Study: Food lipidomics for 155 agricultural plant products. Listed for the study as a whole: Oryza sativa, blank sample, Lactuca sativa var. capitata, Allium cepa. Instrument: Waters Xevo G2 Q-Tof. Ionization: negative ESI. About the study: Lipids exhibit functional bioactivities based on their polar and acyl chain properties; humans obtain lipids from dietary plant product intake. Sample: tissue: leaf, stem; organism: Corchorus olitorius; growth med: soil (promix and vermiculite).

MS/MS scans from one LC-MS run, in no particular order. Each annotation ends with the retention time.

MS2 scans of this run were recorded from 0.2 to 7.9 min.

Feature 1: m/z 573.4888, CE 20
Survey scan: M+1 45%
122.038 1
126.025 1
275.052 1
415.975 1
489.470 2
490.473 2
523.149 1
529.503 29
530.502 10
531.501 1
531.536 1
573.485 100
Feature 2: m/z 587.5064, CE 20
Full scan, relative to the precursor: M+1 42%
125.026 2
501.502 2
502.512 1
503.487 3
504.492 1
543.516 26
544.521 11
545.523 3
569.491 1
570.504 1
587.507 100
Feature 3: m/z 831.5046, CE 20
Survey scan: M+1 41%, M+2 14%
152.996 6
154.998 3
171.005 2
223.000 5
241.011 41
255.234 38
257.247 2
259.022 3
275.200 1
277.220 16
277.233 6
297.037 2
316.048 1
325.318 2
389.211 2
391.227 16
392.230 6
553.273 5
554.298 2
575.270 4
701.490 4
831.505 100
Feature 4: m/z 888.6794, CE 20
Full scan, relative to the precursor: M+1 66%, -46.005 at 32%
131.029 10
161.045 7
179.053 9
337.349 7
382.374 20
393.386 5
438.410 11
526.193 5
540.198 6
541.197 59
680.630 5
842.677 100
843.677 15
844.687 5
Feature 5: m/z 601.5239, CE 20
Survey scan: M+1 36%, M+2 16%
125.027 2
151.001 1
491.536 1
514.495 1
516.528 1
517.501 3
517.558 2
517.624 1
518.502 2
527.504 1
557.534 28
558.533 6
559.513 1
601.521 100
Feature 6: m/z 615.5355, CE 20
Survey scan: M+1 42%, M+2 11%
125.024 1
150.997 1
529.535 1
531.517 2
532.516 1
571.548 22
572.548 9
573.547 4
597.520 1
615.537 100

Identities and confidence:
1 (573.4888): Ion C37H65O4-, likely [M-H]- of C37H66O4; structure open. Elutes at 6.36 min.
Chance of each structure for C37H66O4 [M-H]-: CCCCCCCCCCCCCCCCCCCCCCCCCCCCCCC(=O)c1c(O)cc(O)cc1O (in silico), p=15% | none of these, p=85%
Peak assignments: 573.485: C37H65O4- precursor | 529.503: C36H65O2- (CO2 lost) | 489.470: C33H61O2- (C4H4O2 lost)
2 (587.5064): Ion C38H67O4-, likely [M-H]- of C38H68O4; structure open. Likely class: Organooxygen compounds. Elutes at 6.61 min.
Chance of each structure for C38H68O4 [M-H]-: CCCCCCCCCCCCCCCCCCCCCCCCCCCCCCCC(=O)c1c(O)cc(O)cc1O (in silico), p=11% | none of these, p=89%
Peak assignments: 587.507: C38H67O4- precursor | 543.516: C37H67O2- (CO2 lost) | 501.502: C35H65O- (C3H2O3 lost)
3 (831.5046): Ion C43H76O13P-, likely [M-H]- of C43H77O13P; structure open. Likely class: Glycerophospholipids. Elutes at 3.61 min.
Peak assignments: 831.505: C43H76O13P- precursor | 701.490: C42H70O6P- (CH6O7 lost) | 553.273: C25H46O11P- | 297.037: C9H14O9P- | 259.022: C6H12O9P- | 257.247: C16H33O2- | 255.234: C16H31O2- | 241.011: C6H10O8P- | 223.000: C6H8O7P- | 171.005: C3H8O6P- | 152.996: C3H6O5P-
4 (888.6794): The ion is C49H94NO12-. Elutes at 5.31 min.
Peak assignments: 844.687: C48H94NO10- (CO2 lost) | 842.677: C48H92NO10- (CH2O2 lost) | 680.630: C46H82NO2- | 438.410: C31H52N- | 337.349: C23H45O- | 161.045: C6H9O5-
5 (601.5239): Ion C39H69O4-, likely [M-H]- of C39H70O4; structure open. Likely class: Organooxygen compounds. Elutes at 6.84 min.
Chance of each structure for C39H70O4 [M-H]-: CCCCCCCCCCCCCCCCCCCCCCCCCCCCCCCCC(=O)c1c(O)cc(O)cc1O (in silico), p=20% | none of these, p=80%
Peak assignments: 601.521: C39H69O4- precursor | 557.534: C38H69O2- (CO2 lost) | 517.501: C35H65O2- (C4H4O2 lost)
6 (615.5355): Ion C40H71O4-, likely [M-H]- of C40H72O4; structure open. Elutes at 7.09 min.
Chance of each structure for C40H72O4 [M-H]-: CCCCCCCCCCCCCCCCCCCCCCCCCCCCCCCCCC(=O)c1c(O)cc(O)cc1O (in silico), p=13% | none of these, p=87%
Peak assignments: 615.537: C40H71O4- precursor | 571.548: C39H71O2- (CO2 lost) | 531.517: C36H67O2- (C4H4O2 lost) | 529.535: C37H69O- (C3H2O3 lost) | 125.024: C6H5O3-
